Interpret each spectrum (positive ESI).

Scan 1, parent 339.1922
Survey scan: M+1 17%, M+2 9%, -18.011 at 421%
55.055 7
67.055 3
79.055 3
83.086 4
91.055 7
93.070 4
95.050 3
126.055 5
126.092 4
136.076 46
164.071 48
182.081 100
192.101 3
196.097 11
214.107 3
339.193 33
Ion formula C17H27N2O5+; adduct and structure open. This ion alone may not settle the call. RT = 213 s.
Peak formulas, by exact mass: 339.193 precursor | 196.097 C10H14NO3+ | 182.081 C9H12NO3+ | 164.071 C9H10NO2+ | 136.076 C8H10NO+ | 126.055 C6H8NO2+ | 93.070 C7H9+ | 91.055 C7H7+ | 83.086 C6H11+ | 55.055 C4H7+

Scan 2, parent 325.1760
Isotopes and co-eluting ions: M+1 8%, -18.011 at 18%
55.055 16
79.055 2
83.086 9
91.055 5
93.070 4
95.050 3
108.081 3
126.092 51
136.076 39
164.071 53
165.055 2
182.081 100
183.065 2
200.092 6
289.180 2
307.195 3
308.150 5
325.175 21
Tentative composition C16H25N2O5+. This ion alone may not settle the call. RT = 215 s.
Peak formulas, by exact mass: 325.175 precursor | 308.150 C16H22NO5+ | 200.092 C9H14NO4+ | 182.081 C9H12NO3+ | 164.071 C9H10NO2+ | 136.076 C8H10NO+ | 126.092 C7H12NO+ | 91.055 C7H7+ | 83.086 C6H11+ | 55.055 C4H7+

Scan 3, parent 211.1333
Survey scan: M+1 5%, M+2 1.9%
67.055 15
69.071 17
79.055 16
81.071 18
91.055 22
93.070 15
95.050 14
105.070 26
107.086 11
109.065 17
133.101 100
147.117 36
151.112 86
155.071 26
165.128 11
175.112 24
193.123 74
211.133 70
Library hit: Jasmonic acid; C12H18O3; [M+H]+; CCC=CCC1C(=O)CCC1CC(=O)O. Isomers are not excluded. Compound class: Lipids and lipid-like molecules > Fatty Acyls. RT = 217 s.
Peak formulas, by exact mass: 211.133 precursor | 193.123 C12H17O2+ | 175.112 C12H15O+ | 165.128 C11H17O+ | 155.071 C8H11O3+ (*CC1C(=O)CCC1CC(=O)O) | 151.112 C10H15O+ (*C1CCC(=O)C1CC=CCC) | 147.117 C11H15+ | 133.101 C10H13+ | 109.065 C7H9O+ | 107.086 C8H11+ | 105.070 C8H9+ | 95.050 C6H7O+ | 93.070 C7H9+ | 91.055 C7H7+ | 81.071 C6H9+ | 79.055 C6H7+ | 69.071 C5H9+ (*CC=CCC) | 67.055 C5H7+

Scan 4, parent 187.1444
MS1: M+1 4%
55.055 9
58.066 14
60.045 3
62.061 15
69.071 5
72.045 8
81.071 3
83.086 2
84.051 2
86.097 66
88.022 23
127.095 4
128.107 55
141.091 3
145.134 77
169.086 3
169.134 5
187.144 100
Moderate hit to N-(5-acetamidopentyl)acetamide, CC(=O)NCCCCCNC(C)=O; C9H18N2O2 as [M+H]+. The formula is firmer than the structure. Class: Carboxylic acids and derivatives. RT = 220 s.
Peak formulas, by exact mass: 187.144 precursor | 169.134 C9H17N2O+ | 145.134 C7H17N2O+ | 128.107 C7H14NO+ | 86.097 C5H12N+ | 72.045 C3H6NO+ | 69.071 C5H9+ | 60.045 C2H6NO+

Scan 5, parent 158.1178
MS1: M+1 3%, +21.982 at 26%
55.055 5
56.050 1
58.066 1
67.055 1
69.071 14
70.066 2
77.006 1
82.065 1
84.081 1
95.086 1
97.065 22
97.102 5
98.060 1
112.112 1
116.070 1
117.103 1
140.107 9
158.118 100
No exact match. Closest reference: 1-(2-Hydroxyethyl)pyrrolidin-2-one, O=C1CCCN1CCO ([M+H]+ 130.0863), shifted by +28.0313 (+C2H4). That gives C8H15NO2 ([M+H]+). The link is tentative. RT = 222 s.
Peak formulas, by exact mass: 158.118 precursor | 140.107 C8H14NO+ | 112.112 C7H14N+ | 97.102 C7H13+ | 97.065 C6H9O+ | 95.086 C7H11+ | 84.081 C5H10N+ | 82.065 C5H8N+ | 70.066 C4H8N+ | 69.071 C5H9+ | 67.055 C5H7+ | 56.050 C3H6N+

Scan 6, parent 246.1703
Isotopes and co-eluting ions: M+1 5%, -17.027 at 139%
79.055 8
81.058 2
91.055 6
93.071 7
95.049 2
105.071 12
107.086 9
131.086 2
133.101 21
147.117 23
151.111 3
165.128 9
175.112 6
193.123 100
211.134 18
Likely formula C12H20O4 ([M+NH4]+, ion C12H24NO4+). RT = 225 s.
Peak formulas, by exact mass: 211.134 C12H19O3+ | 193.123 C12H17O2+ | 175.112 C12H15O+ | 165.128 C11H17O+ | 147.117 C11H15+ | 133.101 C10H13+ | 107.086 C8H11+ | 105.071 C8H9+ | 93.071 C7H9+ | 91.055 C7H7+ | 79.055 C6H7+

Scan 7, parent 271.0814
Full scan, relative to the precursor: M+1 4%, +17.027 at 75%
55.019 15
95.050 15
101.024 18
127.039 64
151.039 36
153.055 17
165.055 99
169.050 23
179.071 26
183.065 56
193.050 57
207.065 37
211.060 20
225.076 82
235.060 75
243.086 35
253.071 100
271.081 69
Ion formula C12H15O7+; adduct and structure open. RT = 232 s.
Peak formulas, by exact mass: 271.081 precursor | 253.071 C12H13O6+ | 243.086 C11H15O6+ | 235.060 C12H11O5+ | 225.076 C11H13O5+ | 211.060 C10H11O5+ | 207.065 C11H11O4+ | 193.050 C10H9O4+ | 183.065 C9H11O4+ | 179.071 C10H11O3+ | 169.050 C8H9O4+ | 165.055 C9H9O3+ | 153.055 C8H9O3+ | 151.039 C8H7O3+ | 127.039 C6H7O3+ | 101.024 C4H5O3+ | 95.050 C6H7O+ | 55.019 C3H3O+

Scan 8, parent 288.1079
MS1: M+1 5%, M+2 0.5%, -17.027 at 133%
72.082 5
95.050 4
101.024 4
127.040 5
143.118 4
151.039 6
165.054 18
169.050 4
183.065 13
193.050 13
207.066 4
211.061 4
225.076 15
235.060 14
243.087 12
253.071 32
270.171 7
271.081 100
Ion formula C12H18NO7+; adduct and structure open. RT = 232 s.
Peak formulas, by exact mass: 271.081 C12H15O7+ | 253.071 C12H13O6+ | 243.087 C11H15O6+ | 235.060 C12H11O5+ | 225.076 C11H13O5+ | 207.066 C11H11O4+ | 193.050 C10H9O4+ | 183.065 C9H11O4+ | 165.054 C9H9O3+ | 151.039 C8H7O3+ | 127.040 C6H7O3+

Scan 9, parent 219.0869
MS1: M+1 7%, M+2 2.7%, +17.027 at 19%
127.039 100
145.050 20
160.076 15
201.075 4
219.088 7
Likely formula C9H14O6 ([M+H]+, ion C9H15O6+). RT = 236 s.
Peak formulas, by exact mass: 219.088 precursor | 145.050 C6H9O4+ | 127.039 C6H7O3+

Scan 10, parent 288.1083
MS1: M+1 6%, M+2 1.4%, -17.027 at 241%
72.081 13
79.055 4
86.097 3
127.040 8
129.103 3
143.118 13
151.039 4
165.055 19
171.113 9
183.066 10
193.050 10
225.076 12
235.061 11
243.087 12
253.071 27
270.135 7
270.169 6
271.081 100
Ion formula C12H18NO7+; adduct and structure open. RT = 255 s.
Peak formulas, by exact mass: 271.081 C12H15O7+ | 253.071 C12H13O6+ | 243.087 C11H15O6+ | 235.061 C12H11O5+ | 225.076 C11H13O5+ | 193.050 C10H9O4+ | 183.066 C9H11O4+ | 165.055 C9H9O3+ | 127.040 C6H7O3+

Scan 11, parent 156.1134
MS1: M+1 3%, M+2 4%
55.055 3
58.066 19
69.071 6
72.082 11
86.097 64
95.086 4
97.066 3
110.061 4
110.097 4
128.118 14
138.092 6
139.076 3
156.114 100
Likely formula C7H13N3O ([M+H]+, ion C7H14N3O+). RT = 256 s.
Peak formulas, by exact mass: 156.114 precursor | 128.118 C6H14N3+ | 110.061 C6H8NO+ | 97.066 C6H9O+ | 86.097 C5H12N+ | 72.082 C4H10N+ | 69.071 C5H9+ | 58.066 C3H8N+

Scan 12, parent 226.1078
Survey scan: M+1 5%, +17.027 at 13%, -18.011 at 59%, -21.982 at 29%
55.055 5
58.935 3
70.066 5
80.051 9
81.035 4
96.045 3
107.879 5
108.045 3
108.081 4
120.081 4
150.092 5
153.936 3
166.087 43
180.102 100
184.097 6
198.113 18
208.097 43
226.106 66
Not annotated. RT = 257 s

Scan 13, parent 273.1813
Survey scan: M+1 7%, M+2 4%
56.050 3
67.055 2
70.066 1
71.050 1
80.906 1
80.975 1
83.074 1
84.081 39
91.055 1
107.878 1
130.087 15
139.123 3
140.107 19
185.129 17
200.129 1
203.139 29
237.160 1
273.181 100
Likely formula C13H24N2O4 ([M+H]+, ion C13H25N2O4+). Class: Carboxylic acids and derivatives. RT = 273 s.
Chance of each structure for C13H24N2O4 [M+H]+: CCCC(=O)NC(CCCCNC(=O)CC)C(=O)O (in silico) (0.12) | CCCC(=O)NCCCCC(NC(=O)CC)C(=O)O (in silico) (0.07) | not listed (0.81)
Peak formulas, by exact mass: 273.181 precursor | 203.139 C9H19N2O3+ | 185.129 C9H17N2O2+ | 140.107 C8H14NO+ | 139.123 C8H15N2+ | 130.087 C6H12NO2+ | 84.081 C5H10N+ | 56.050 C3H6N+

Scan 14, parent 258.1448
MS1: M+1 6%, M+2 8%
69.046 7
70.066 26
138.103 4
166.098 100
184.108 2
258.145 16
Formula C11H19N3O4 ([M+H]+), rings plus double bonds: 4. No structure assigned. RT = 290 s.
Peak formulas, by exact mass: 258.145 precursor | 166.098 C8H12N3O+ | 70.066 C4H8N+ | 69.046 C3H5N2+

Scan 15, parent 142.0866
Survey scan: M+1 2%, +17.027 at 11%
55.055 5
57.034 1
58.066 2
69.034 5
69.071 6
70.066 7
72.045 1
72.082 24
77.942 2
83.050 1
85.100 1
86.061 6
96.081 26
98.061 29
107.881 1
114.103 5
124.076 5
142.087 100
Ion formula C7H12NO2+; adduct and structure open. RT = 295 s.
Peak formulas, by exact mass: 142.087 precursor | 124.076 C7H10NO+ | 98.061 C5H8NO+ | 96.081 C6H10N+ | 86.061 C4H8NO+ | 83.050 C5H7O+ | 72.082 C4H10N+ | 70.066 C4H8N+ | 69.071 C5H9+ | 69.034 C4H5O+ | 58.066 C3H8N+ | 57.034 C3H5O+ | 55.055 C4H7+

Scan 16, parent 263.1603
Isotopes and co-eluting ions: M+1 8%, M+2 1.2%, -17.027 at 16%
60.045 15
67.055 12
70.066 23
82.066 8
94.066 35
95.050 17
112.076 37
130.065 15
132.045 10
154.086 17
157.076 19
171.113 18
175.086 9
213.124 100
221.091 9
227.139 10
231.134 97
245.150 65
Tentative composition C11H23N2O5+. RT = 298 s.
Peak formulas, by exact mass: 245.150 C11H21N2O4+ | 231.134 C10H19N2O4+ | 227.139 C11H19N2O3+ | 213.124 C10H17N2O3+ | 175.086 C10H11N2O+ | 171.113 C8H15N2O2+ | 154.086 C8H12NO2+ | 132.045 C8H6NO+ | 130.065 C9H8N+ | 112.076 C6H10NO+ | 95.050 C6H7O+ | 94.066 C6H8N+ | 82.066 C5H8N+ | 70.066 C4H8N+ | 67.055 C5H7+ | 60.045 C2H6NO+

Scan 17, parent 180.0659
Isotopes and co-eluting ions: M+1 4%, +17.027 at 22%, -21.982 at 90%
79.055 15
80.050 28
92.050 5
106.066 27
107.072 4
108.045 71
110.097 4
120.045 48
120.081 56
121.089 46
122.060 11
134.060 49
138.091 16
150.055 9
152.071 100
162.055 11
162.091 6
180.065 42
Ion formula C9H10NO3+; adduct and structure open. RT = 303 s.
Chance of each structure: 2-[2-formyl-5-(hydroxymethyl)pyrrol-1-yl]propanoic acid, CC(C(=O)O)n1c(C=O)ccc1CO as [M+H-H2O]+ (in silico) (0.17) | CC1C(=O)OCc2ccc(C=O)n21 as [M+H]+ (0.04) | not listed (0.79)
Peak formulas, by exact mass: 180.065 precursor | 162.055 C9H8NO2+ | 152.071 C8H10NO2+ | 150.055 C8H8NO2+ | 134.060 C8H8NO+ | 122.060 C7H8NO+ | 120.045 C7H6NO+ | 108.045 C6H6NO+ | 106.066 C7H8N+ | 92.050 C6H6N+ | 80.050 C5H6N+ | 79.055 C6H7+

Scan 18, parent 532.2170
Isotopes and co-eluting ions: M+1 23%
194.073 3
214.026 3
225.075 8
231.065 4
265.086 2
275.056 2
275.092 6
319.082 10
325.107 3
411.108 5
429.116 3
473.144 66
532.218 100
No annotation. RT = 303 s

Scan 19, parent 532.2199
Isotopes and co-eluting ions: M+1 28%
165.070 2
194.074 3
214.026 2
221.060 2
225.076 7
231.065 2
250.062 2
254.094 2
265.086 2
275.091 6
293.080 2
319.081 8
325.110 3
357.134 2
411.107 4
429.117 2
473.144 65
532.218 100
Not annotated. RT = 308 s

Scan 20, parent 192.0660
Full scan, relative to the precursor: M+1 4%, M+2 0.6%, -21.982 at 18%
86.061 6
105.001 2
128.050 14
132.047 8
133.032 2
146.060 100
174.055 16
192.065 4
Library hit: (2-oxo-2,3-dihydro-1H-indol-3-yl)acetic acid; C10H9NO3; [M+H]+; c1ccc2c(c1)NC(=O)C2CC(=O)O. Ambiguous: O=C(O)Cc1c(O)[nH]c2ccccc12 fits too. Compound class: Organoheterocyclic compounds > Indoles and derivatives. RT = 309 s.
Peak formulas, by exact mass: 192.065 precursor | 174.055 C10H8NO2+ | 146.060 C9H8NO+ | 128.050 C9H6N+

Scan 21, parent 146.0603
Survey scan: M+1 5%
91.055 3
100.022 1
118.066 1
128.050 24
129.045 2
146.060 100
Ion formula C9H8NO+; adduct and structure open. Class: Isoquinolines and derivatives. RT = 315 s.
Peak formulas, by exact mass: 146.060 precursor | 128.050 C9H6N+ | 118.066 C8H8N+ | 91.055 C7H7+

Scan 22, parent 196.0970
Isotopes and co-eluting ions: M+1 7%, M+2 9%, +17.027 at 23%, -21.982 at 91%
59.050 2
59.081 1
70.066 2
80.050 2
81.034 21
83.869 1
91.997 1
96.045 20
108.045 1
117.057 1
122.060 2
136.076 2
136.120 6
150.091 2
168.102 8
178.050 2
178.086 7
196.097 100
Ion formula C10H14NO3+; adduct and structure open. RT = 317 s.
Peak formulas, by exact mass: 196.097 precursor | 178.086 C10H12NO2+ | 168.102 C9H14NO2+ | 150.091 C9H12NO+ | 136.076 C8H10NO+ | 122.060 C7H8NO+ | 108.045 C6H6NO+ | 96.045 C5H6NO+ | 81.034 C5H5O+ | 80.050 C5H6N+ | 70.066 C4H8N+ | 59.050 C3H7O+

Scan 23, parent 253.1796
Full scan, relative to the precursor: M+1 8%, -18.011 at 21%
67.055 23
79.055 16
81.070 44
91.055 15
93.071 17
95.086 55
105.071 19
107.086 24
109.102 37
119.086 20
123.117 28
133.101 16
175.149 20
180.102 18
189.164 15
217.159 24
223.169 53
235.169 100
Likely formula C15H24O3 ([M+H]+, ion C15H25O3+). RT = 318 s.
Peak formulas, by exact mass: 235.169 C15H23O2+ | 223.169 C14H23O2+ | 217.159 C15H21O+ | 189.164 C14H21+ | 175.149 C13H19+ | 133.101 C10H13+ | 123.117 C9H15+ | 119.086 C9H11+ | 109.102 C8H13+ | 107.086 C8H11+ | 105.071 C8H9+ | 95.086 C7H11+ | 93.071 C7H9+ | 91.055 C7H7+ | 81.070 C6H9+ | 79.055 C6H7+ | 67.055 C5H7+

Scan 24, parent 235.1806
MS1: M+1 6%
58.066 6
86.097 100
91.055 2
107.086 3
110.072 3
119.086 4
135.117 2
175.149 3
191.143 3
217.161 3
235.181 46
Likely formula C14H22N2O ([M+H]+, ion C14H23N2O+). RT = 319 s.
Peak formulas, by exact mass: 235.181 precursor | 86.097 C5H12N+ | 58.066 C3H8N+

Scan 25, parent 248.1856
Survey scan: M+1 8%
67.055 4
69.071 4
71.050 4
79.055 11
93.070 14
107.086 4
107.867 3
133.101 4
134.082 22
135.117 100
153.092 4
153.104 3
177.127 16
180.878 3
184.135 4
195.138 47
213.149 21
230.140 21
Ion formula C12H26NO4+; adduct and structure open. RT = 319 s.
Peak formulas, by exact mass: 213.149 C12H21O3+ | 195.138 C12H19O2+ | 177.127 C12H17O+ | 135.117 C10H15+ | 133.101 C10H13+ | 93.070 C7H9+ | 79.055 C6H7+ | 69.071 C5H9+

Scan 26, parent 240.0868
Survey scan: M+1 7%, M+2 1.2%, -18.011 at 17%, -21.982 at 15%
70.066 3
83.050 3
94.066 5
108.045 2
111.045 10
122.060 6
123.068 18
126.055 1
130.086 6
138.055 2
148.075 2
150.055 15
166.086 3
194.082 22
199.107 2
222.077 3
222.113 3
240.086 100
Likely formula C11H13NO5 ([M+H]+, ion C11H14NO5+). RT = 322 s.
Peak formulas, by exact mass: 240.086 precursor | 222.077 C11H12NO4+ | 194.082 C10H12NO3+ | 166.086 C9H12NO2+ | 150.055 C8H8NO2+ | 148.075 C9H10NO+ | 138.055 C7H8NO2+ | 126.055 C6H8NO2+ | 123.068 C7H9NO+• | 122.060 C7H8NO+ | 111.045 C6H7O2+ | 108.045 C6H6NO+ | 94.066 C6H8N+ | 83.050 C5H7O+ | 70.066 C4H8N+

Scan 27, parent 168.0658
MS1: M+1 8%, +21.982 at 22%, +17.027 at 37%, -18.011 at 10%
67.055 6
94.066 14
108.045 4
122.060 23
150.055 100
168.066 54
Likely formula C8H9NO3 ([M+H]+, ion C8H10NO3+). Class: Pyridines and derivatives. RT = 322 s.
Chance of each structure for C8H9NO3 [M+H]+: Pyridoxal, Cc1ncc(CO)c(C=O)c1O (0.15) | not listed (0.85)
Peak formulas, by exact mass: 168.066 precursor | 150.055 C8H8NO2+ | 122.060 C7H8NO+ | 94.066 C6H8N+ | 67.055 C5H7+

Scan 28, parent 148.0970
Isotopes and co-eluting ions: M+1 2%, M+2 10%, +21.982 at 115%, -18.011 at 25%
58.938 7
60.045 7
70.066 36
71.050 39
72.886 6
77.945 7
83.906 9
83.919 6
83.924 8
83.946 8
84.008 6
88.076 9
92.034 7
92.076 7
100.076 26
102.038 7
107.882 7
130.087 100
Ion formula C6H14NO3+; adduct and structure open. RT = 328 s.
Peak formulas, by exact mass: 130.087 C6H12NO2+ | 100.076 C5H10NO+ | 92.034 C2H6NO3+ | 88.076 C4H10NO+ | 71.050 C4H7O+ | 70.066 C4H8N+ | 60.045 C2H6NO+

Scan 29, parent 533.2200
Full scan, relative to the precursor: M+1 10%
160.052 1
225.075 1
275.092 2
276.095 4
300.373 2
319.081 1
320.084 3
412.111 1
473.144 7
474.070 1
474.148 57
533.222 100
No confident match or formula. RT = 328 s

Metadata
Sample origin: Homo sapiens
Mass spectrometer: Thermo Q Exactive HF hybrid Orbitrap
Preparation in this study: Stool polar metabolite extraction at 10 mg/mL; HILIC (SeQuant ZIC-pHILIC) LC-MS/MS on Thermo Q Exactive HF with data-dependent acquisition.
Study design: Global polar stool metabolomics in children at high risk of peanut allergy, comparing those who developed peanut allergy with those who stayed tolerant. Stool was sampled in infancy and again in mid-childhood from the same children.
This injection: clinical group: not peanut allergic (tolerant); material: feces; chromatography: HILIC; SeQuant ZIC-pHILIC (150 x 2.1 mm,5um); allergic infant: Tolerant 8 yrs
Study: Stool global metabolite levels in peanut allergy (Part 2)
Repository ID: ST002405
